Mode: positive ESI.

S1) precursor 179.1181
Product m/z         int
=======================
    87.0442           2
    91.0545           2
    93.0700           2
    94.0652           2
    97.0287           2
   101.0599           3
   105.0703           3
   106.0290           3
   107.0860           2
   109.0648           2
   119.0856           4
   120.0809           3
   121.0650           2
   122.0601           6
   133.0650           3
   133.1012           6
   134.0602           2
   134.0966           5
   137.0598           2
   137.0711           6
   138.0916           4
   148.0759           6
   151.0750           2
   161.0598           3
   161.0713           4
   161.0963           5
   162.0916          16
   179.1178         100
Best ion formula, uncertain: C10H15N2O+. Retention time: 1.0 min.
Peak assignments: 91.0545 C7H7+ (C3H8N2O lost) | 93.0700 C7H9+ (C3H6N2O lost) | 94.0652 C6H8N+ (C4H7NO lost) | 105.0703 C8H9+ (C2H6N2O lost) | 106.0290 C6H4NO+ (C4H11N lost) | 107.0860 C8H11+ (C2H4N2O lost) | 109.0648 C7H9O+ (C3H6N2 lost) | 119.0856 C9H11+ (CH4N2O lost) | 120.0809 C8H10N+ (C2H5NO lost) | 121.0650 C8H9O+ (C2H6N2 lost) | 122.0601 C7H8NO+ (C3H7N lost) | 133.0650 C9H9O+ (CH6N2 lost) | 134.0602 C8H8NO+ (C2H7N lost) | 134.0966 C9H12N+ (CH3NO lost) | 137.0711 C7H9N2O+ (C3H6 lost) | 138.0916 C8H12NO+ (C2H3N lost) | 148.0759 C9H10NO+ (CH5N lost) | 162.0916 C10H12NO+ (NH3 lost) | 179.1178 C10H15N2O+ (precursor)

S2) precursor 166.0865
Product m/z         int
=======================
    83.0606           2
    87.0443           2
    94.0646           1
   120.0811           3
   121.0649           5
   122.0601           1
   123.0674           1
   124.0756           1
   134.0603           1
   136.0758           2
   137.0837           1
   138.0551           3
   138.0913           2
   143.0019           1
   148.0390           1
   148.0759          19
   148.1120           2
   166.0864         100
Ion formula C9H12NO2+; adduct and structure open. Retention time: 1.0 min.
Peak assignments: 87.0443 C4H7O2+ (C5H5N lost) | 120.0811 C8H10N+ (CH2O2 lost) | 121.0649 C8H9O+ (CH3NO lost) | 124.0756 C7H10NO+ (C2H2O lost) | 136.0758 C8H10NO+ (CH2O lost) | 138.0551 C7H8NO2+ (C2H4 lost) | 138.0913 C8H12NO+ (CO lost) | 148.0759 C9H10NO+ (H2O lost) | 166.0864 C9H12NO2+ (precursor)

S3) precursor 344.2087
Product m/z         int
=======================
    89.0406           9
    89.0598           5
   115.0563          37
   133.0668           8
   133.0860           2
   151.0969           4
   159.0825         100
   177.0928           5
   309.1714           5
Not annotated. Retention time: 1.1 min.

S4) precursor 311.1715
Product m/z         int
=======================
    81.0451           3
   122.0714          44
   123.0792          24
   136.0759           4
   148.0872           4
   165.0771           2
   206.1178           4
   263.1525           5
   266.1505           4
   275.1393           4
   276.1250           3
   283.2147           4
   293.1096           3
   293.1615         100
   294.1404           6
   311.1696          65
Unknown. Retention time: 1.9 min.

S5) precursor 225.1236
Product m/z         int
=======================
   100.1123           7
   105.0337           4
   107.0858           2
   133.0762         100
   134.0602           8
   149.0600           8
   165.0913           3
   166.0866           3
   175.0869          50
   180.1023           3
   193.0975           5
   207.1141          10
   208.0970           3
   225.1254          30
Likely formula C11H16N2O3 ([M+H]+, ion C11H17N2O3+). Retention time: 2.0 min.
Peak assignments: 100.1123 C6H14N+ | 133.0762 C8H9N2+ (C3H8O3 lost) | 134.0602 C8H8NO+ (C3H9NO2 lost) | 149.0600 C9H9O2+ (C2H8N2O lost) | 175.0869 C10H11N2O+ (CH6O2 lost) | 193.0975 C10H13N2O2+ (CH4O lost) | 225.1254 C11H17N2O3+ (precursor)

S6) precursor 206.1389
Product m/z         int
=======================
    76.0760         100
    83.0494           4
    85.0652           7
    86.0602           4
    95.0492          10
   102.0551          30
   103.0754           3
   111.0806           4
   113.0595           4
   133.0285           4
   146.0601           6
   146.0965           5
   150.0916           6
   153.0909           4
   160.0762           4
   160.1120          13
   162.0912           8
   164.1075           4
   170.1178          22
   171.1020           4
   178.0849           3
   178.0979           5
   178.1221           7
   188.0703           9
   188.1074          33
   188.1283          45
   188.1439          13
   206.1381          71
Likely formula C9H19NO4 ([M+H]+, ion C9H20NO4+). Retention time: 2.0 min.
Peak assignments: 76.0760 C3H10NO+ | 85.0652 C5H9O+ | 86.0602 C4H8NO+ | 95.0492 C6H7O+ | 102.0551 C4H8NO2+ | 113.0595 C6H9O2+ (C3H11NO2 lost) | 170.1178 C9H16NO2+ (2 H2O lost) | 188.1283 C9H18NO3+ (H2O lost) | 206.1381 C9H20NO4+ (precursor)

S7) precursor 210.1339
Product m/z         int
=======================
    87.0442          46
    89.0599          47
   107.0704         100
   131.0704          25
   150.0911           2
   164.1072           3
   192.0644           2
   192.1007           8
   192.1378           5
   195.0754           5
Likely formula C8H16O5 ([M+NH4]+, ion C8H20NO5+). Retention time: 2.0 min.
Peak assignments: 87.0442 C4H7O2+ | 89.0599 C4H9O2+ | 107.0704 C4H11O3+ | 131.0704 C6H11O3+ (C2H9NO2 lost)

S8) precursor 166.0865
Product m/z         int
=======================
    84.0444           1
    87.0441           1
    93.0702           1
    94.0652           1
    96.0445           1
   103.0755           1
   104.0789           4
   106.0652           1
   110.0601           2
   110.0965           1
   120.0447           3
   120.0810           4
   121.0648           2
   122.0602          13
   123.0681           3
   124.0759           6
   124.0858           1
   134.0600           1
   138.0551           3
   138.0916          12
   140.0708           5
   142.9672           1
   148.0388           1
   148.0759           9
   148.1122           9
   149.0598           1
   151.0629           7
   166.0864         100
Ion formula C9H12NO2+; adduct and structure open. Retention time: 2.1 min.
Peak assignments: 84.0444 C4H6NO+ (C5H6O lost) | 87.0441 C4H7O2+ (C5H5N lost) | 93.0702 C7H9+ (C2H3NO2 lost) | 94.0652 C6H8N+ (C3H4O2 lost) | 96.0445 C5H6NO+ (C4H6O lost) | 106.0652 C7H8N+ (C2H4O2 lost) | 110.0601 C6H8NO+ (C3H4O lost) | 110.0965 C7H12N+ (C2O2 lost) | 120.0447 C7H6NO+ (C2H6O lost) | 120.0810 C8H10N+ (CH2O2 lost) | 121.0648 C8H9O+ (CH3NO lost) | 122.0602 C7H8NO+ (C2H4O lost) | 123.0681 C7H9NO+• | 124.0759 C7H10NO+ (C2H2O lost) | 134.0600 C8H8NO+ (CH4O lost) | 138.0551 C7H8NO2+ (C2H4 lost) | 138.0916 C8H12NO+ (CO lost) | 140.0708 C7H10NO2+ (C2H2 lost) | 148.0759 C9H10NO+ (H2O lost) | 149.0598 C9H9O2+ (NH3 lost) | 151.0629 C8H9NO2+• | 166.0864 C9H12NO2+ (precursor)

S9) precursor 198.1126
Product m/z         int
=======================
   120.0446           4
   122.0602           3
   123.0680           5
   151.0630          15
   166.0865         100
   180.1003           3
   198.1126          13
Likely formula C10H15NO3 ([M+H]+, ion C10H16NO3+). Retention time: 2.1 min.
Peak assignments: 151.0630 C8H9NO2+• | 166.0865 C9H12NO2+ (CH4O lost) | 198.1126 C10H16NO3+ (precursor)

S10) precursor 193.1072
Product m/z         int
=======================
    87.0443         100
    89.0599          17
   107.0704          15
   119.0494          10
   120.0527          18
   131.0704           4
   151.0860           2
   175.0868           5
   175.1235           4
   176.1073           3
Likely formula C8H16O5 ([M+H]+, ion C8H17O5+). Retention time: 2.2 min.
Peak assignments: 87.0443 C4H7O2+ | 89.0599 C4H9O2+ | 107.0704 C4H11O3+ (C4H6O2 lost) | 131.0704 C6H11O3+ (C2H6O2 lost)

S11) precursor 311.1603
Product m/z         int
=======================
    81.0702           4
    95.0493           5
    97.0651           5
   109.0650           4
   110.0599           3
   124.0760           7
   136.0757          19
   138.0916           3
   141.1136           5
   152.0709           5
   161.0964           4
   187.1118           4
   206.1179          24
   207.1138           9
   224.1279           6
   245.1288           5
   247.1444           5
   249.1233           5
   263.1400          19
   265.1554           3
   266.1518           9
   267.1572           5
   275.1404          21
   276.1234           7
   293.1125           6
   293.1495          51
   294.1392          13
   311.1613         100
Ion formula C15H23N2O5+; adduct and structure open. Retention time: 2.3 min.
Peak assignments: 81.0702 C6H9+ | 95.0493 C6H7O+ | 97.0651 C6H9O+ | 109.0650 C7H9O+ | 110.0599 C6H8NO+ | 124.0760 C7H10NO+ | 136.0757 C8H10NO+ | 138.0916 C8H12NO+ | 152.0709 C8H10NO2+ | 161.0964 C11H13O+ | 187.1118 C13H15O+ | 206.1179 C12H16NO2+ | 207.1138 C11H15N2O2+ | 224.1279 C12H18NO3+ (C3H5NO2 lost) | 245.1288 C14H17N2O2+ (CH6O3 lost) | 247.1444 C14H19N2O2+ (CH2O2 + H2O lost) | 249.1233 C13H17N2O3+ (C2H6O2 lost) | 263.1400 C14H19N2O3+ (CH4O2 lost) | 265.1554 C14H21N2O3+ (CH2O2 lost) | 276.1234 C15H18NO4+ (H2O + NH3 lost) | 293.1495 C15H21N2O4+ (H2O lost) | 311.1613 C15H23N2O5+ (precursor)

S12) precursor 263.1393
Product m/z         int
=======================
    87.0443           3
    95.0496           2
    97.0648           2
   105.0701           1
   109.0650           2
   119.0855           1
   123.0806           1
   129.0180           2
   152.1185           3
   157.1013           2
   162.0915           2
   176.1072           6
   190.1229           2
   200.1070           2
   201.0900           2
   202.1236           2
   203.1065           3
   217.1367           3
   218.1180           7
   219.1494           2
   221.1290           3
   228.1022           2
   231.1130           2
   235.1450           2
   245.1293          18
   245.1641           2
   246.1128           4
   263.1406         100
Ion formula C14H19N2O3+; adduct and structure open. Retention time: 2.4 min.
Peak assignments: 87.0443 C4H7O2+ | 95.0496 C6H7O+ | 97.0648 C6H9O+ | 105.0701 C8H9+ | 109.0650 C7H9O+ | 119.0855 C9H11+ | 123.0806 C8H11O+ | 157.1013 C12H13+ | 162.0915 C10H12NO+ | 176.1072 C11H14NO+ (C3H5NO2 lost) | 190.1229 C12H16NO+ (C2H3NO2 lost) | 200.1070 C13H14NO+ (CH5NO2 lost) | 202.1236 C13H16NO+ (CH3NO2 lost) | 203.1065 C13H15O2+ (CH4N2O lost) | 218.1180 C13H16NO2+ (CH3NO lost) | 219.1494 C13H19N2O+ (CO2 lost) | 221.1290 C12H17N2O2+ (C2H2O lost) | 228.1022 C14H14NO2+ (H2O + NH3 lost) | 231.1130 C13H15N2O2+ (CH4O lost) | 235.1450 C13H19N2O2+ (CO lost) | 245.1293 C14H17N2O2+ (H2O lost) | 246.1128 C14H16NO3+ (NH3 lost) | 263.1406 C14H19N2O3+ (precursor)

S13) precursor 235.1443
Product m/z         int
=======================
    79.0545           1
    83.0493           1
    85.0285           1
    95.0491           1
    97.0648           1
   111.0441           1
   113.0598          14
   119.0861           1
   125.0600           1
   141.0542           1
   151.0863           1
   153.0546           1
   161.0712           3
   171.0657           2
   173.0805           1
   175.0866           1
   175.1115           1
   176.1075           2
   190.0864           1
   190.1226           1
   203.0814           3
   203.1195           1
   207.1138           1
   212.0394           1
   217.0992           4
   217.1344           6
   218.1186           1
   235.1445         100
Ion formula C13H19N2O2+; adduct and structure open. Retention time: 2.6 min.
Peak assignments: 79.0545 C6H7+ | 83.0493 C5H7O+ | 85.0285 C4H5O2+ | 95.0491 C6H7O+ | 97.0648 C6H9O+ | 111.0441 C6H7O2+ | 113.0598 C6H9O2+ | 119.0861 C9H11+ | 125.0600 C7H9O2+ | 151.0863 C8H11N2O+ (C5H8O lost) | 161.0712 C9H9N2O+ (C4H10O lost) | 175.0866 C10H11N2O+ (C3H8O lost) | 175.1115 C12H15O+ (CH4N2O lost) | 176.1075 C11H14NO+ (C2H5NO lost) | 190.0864 C11H12NO2+ (C2H7N lost) | 190.1226 C12H16NO+ (CH3NO lost) | 207.1138 C11H15N2O2+ (C2H4 lost) | 217.1344 C13H17N2O+ (H2O lost) | 218.1186 C13H16NO2+ (NH3 lost) | 235.1445 C13H19N2O2+ (precursor)

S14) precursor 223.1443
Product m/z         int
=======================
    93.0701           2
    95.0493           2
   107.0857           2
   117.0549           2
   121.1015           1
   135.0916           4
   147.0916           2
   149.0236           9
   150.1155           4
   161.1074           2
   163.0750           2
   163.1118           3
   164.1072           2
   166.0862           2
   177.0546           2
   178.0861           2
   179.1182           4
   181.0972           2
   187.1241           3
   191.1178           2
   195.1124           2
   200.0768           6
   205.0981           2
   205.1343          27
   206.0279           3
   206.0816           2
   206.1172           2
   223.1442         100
Ion formula C12H19N2O2+; adduct and structure open. Retention time: 2.6 min.
Peak assignments: 93.0701 C7H9+ | 95.0493 C6H7O+ | 107.0857 C8H11+ | 135.0916 C8H11N2+ (C4H8O2 lost) | 147.0916 C9H11N2+ (C3H8O2 lost) | 150.1155 C9H14N2+• | 161.1074 C10H13N2+ (C2H6O2 lost) | 163.0750 C10H11O2+ (C2H8N2 lost) | 163.1118 C11H15O+ (CH4N2O lost) | 164.1072 C10H14NO+ (C2H5NO lost) | 166.0862 C9H12NO2+ (C3H7N lost) | 178.0861 C10H12NO2+ (C2H7N lost) | 179.1182 C10H15N2O+ (C2H4O lost) | 181.0972 C9H13N2O2+ (C3H6 lost) | 187.1241 C12H15N2+ (2 H2O lost) | 191.1178 C11H15N2O+ (CH4O lost) | 195.1124 C10H15N2O2+ (C2H4 lost) | 205.1343 C12H17N2O+ (H2O lost) | 206.1172 C12H16NO2+ (NH3 lost) | 223.1442 C12H19N2O2+ (precursor)

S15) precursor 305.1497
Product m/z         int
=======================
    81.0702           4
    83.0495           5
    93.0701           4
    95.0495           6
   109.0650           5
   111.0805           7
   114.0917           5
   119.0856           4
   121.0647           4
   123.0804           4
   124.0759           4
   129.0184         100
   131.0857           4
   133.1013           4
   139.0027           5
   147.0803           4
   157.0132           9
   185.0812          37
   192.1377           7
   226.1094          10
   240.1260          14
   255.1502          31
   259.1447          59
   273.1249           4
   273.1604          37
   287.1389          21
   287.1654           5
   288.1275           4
Unknown. Retention time: 2.7 min.

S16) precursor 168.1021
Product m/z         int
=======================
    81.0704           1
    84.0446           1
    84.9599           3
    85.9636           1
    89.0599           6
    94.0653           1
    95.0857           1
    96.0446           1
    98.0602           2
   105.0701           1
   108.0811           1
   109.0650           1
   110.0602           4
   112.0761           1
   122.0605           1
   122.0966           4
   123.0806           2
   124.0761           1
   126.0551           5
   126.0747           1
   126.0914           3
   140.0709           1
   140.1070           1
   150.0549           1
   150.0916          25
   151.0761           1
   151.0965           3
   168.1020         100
Ion formula C9H14NO2+; adduct and structure open. Retention time: 2.8 min.
Peak assignments: 84.0446 C4H6NO+ (C5H8O lost) | 98.0602 C5H8NO+ (C4H6O lost) | 109.0650 C7H9O+ (C2H5NO lost) | 110.0602 C6H8NO+ (C3H6O lost) | 122.0605 C7H8NO+ (C2H6O lost) | 122.0966 C8H12N+ (CH2O2 lost) | 123.0806 C8H11O+ (CH3NO lost) | 126.0551 C6H8NO2+ (C3H6 lost) | 126.0914 C7H12NO+ (C2H2O lost) | 140.1070 C8H14NO+ (CO lost) | 150.0916 C9H12NO+ (H2O lost) | 151.0761 C9H11O2+ (NH3 lost) | 168.1020 C9H14NO2+ (precursor)

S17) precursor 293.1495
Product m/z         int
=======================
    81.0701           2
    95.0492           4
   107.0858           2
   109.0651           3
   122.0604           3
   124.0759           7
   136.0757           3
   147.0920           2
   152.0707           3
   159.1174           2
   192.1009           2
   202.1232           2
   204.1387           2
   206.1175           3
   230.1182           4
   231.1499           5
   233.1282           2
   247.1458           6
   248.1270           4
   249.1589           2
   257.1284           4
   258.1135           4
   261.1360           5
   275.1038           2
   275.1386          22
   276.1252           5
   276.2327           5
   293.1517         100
Not annotated. Retention time: 2.9 min.

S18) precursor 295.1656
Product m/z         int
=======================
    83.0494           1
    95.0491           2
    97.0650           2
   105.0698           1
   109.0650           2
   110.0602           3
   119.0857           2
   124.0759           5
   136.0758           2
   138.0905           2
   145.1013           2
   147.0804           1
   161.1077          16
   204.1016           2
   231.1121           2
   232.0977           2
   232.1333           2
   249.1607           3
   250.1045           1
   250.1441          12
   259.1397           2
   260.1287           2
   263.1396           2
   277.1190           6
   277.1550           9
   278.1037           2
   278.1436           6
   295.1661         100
Ion formula C15H23N2O4+; adduct and structure open. Retention time: 3.1 min.
Peak assignments: 83.0494 C5H7O+ | 95.0491 C6H7O+ | 97.0650 C6H9O+ | 105.0698 C8H9+ | 109.0650 C7H9O+ | 110.0602 C6H8NO+ | 119.0857 C9H11+ | 124.0759 C7H10NO+ | 136.0758 C8H10NO+ | 138.0905 C8H12NO+ | 145.1013 C11H13+ | 147.0804 C10H11O+ | 161.1077 C10H13N2+ | 204.1016 C12H14NO2+ (C3H9NO2 lost) | 231.1121 C13H15N2O2+ (C2H8O2 lost) | 232.0977 C13H14NO3+ (C2H9NO lost) | 232.1333 C14H18NO2+ (CH5NO2 lost) | 249.1607 C14H21N2O2+ (CH2O2 lost) | 250.1441 C14H20NO3+ (CH3NO lost) | 260.1287 C15H18NO3+ (H2O + NH3 lost) | 263.1396 C14H19N2O3+ (CH4O lost) | 277.1550 C15H21N2O3+ (H2O lost) | 295.1661 C15H23N2O4+ (precursor)

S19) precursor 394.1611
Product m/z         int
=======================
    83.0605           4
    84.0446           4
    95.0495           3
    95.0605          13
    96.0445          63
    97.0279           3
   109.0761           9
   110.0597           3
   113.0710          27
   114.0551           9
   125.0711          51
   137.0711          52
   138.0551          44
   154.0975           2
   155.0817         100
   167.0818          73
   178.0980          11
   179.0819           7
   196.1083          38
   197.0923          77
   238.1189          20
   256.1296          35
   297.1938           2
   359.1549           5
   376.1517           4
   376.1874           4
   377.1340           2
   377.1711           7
Best ion formula, uncertain: C18H24N3O7+. Retention time: 3.3 min.
Peak assignments: 84.0446 C4H6NO+ | 95.0605 C5H7N2+ | 96.0445 C5H6NO+ | 109.0761 C6H9N2+ | 113.0710 C5H9N2O+ | 114.0551 C5H8NO2+ | 125.0711 C6H9N2O+ | 137.0711 C7H9N2O+ | 138.0551 C7H8NO2+ | 155.0817 C7H11N2O2+ | 167.0818 C8H11N2O2+ | 178.0980 C9H12N3O+ | 179.0819 C9H11N2O2+ | 196.1083 C9H14N3O2+ | 197.0923 C9H13N2O3+ | 238.1189 C11H16N3O3+ | 256.1296 C11H18N3O4+

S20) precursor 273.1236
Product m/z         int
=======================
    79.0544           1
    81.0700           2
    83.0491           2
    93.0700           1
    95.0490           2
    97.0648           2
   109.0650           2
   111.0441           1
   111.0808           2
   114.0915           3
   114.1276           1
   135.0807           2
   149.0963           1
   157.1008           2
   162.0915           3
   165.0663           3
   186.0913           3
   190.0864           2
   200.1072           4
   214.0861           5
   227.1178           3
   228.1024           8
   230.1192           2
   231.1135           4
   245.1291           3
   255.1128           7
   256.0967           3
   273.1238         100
Ion formula C15H17N2O3+; adduct and structure open. Retention time: 3.4 min.
Peak assignments: 79.0544 C6H7+ | 81.0700 C6H9+ | 83.0491 C5H7O+ | 93.0700 C7H9+ | 95.0490 C6H7O+ | 97.0648 C6H9O+ | 109.0650 C7H9O+ | 111.0441 C6H7O2+ | 111.0808 C7H11O+ | 114.0915 C6H12NO+ | 135.0807 C9H11O+ | 149.0963 C10H13O+ | 157.1008 C12H13+ | 162.0915 C10H12NO+ | 165.0663 C8H9N2O2+ | 186.0913 C12H12NO+ (C3H5NO2 lost) | 190.0864 C11H12NO2+ (C4H5NO lost) | 200.1072 C13H14NO+ (C2H3NO2 lost) | 214.0861 C13H12NO2+ (C2H5NO lost) | 227.1178 C14H15N2O+ (CH2O2 lost) | 228.1024 C14H14NO2+ (CH3NO lost) | 231.1135 C13H15N2O2+ (C2H2O lost) | 245.1291 C14H17N2O2+ (CO lost) | 255.1128 C15H15N2O2+ (H2O lost) | 256.0967 C15H14NO3+ (NH3 lost) | 273.1238 C15H17N2O3+ (precursor)

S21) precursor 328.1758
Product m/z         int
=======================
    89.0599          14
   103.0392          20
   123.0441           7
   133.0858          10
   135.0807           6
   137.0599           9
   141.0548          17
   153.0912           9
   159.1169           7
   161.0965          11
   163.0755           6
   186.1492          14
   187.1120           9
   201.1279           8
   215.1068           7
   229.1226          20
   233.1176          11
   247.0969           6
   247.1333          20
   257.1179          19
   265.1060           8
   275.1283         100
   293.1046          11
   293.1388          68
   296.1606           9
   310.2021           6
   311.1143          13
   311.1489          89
Likely formula C16H22O6 ([M+NH4]+, ion C16H26NO6+). Retention time: 3.5 min.
Peak assignments: 89.0599 C4H9O2+ | 103.0392 C4H7O3+ | 123.0441 C7H7O2+ | 133.0858 C6H13O3+ | 135.0807 C9H11O+ | 137.0599 C8H9O2+ | 141.0548 C7H9O3+ | 153.0912 C9H13O2+ | 159.1169 C12H15+ | 161.0965 C11H13O+ | 163.0755 C10H11O2+ | 186.1492 C10H20NO2+ | 187.1120 C13H15O+ | 201.1279 C14H17O+ | 215.1068 C14H15O2+ | 229.1226 C15H17O2+ (CH9NO4 lost) | 233.1176 C14H17O3+ (C2H9NO3 lost) | 247.0969 C14H15O4+ (C2H11NO2 lost) | 247.1333 C15H19O3+ (CH7NO3 lost) | 257.1179 C16H17O3+ (H9NO3 lost) | 275.1283 C16H19O4+ (2 H2O + NH3 lost) | 293.1388 C16H21O5+ (H2O + NH3 lost) | 311.1489 C16H23O6+ (NH3 lost)

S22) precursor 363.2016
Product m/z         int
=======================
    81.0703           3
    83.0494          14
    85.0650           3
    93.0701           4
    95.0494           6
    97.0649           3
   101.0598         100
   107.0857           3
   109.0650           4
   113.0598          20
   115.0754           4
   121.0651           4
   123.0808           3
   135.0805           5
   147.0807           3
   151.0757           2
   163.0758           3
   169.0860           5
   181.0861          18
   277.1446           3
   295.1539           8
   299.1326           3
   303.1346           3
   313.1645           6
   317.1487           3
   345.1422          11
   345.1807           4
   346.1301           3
Ion formula C17H31O8+; adduct and structure open. This ion alone may not settle the call. Retention time: 3.6 min.
Peak assignments: 83.0494 C5H7O+ | 95.0494 C6H7O+ | 101.0598 C5H9O2+ | 113.0598 C6H9O2+ | 121.0651 C8H9O+ | 135.0805 C9H11O+ | 169.0860 C9H13O3+ | 181.0861 C10H13O3+ | 295.1539 C16H23O5+ (CH8O3 lost) | 313.1645 C16H25O6+ (CH6O2 lost)

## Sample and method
Source given for the study: environmental samples
Instrument: Q Exactive
Study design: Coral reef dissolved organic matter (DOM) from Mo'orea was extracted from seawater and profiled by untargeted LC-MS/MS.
Setting: coral reef, Mo'orea
Material: seawater DOM (PPL extract)
Method: Q Exactive LC-MS/MS, PPL extract
Study: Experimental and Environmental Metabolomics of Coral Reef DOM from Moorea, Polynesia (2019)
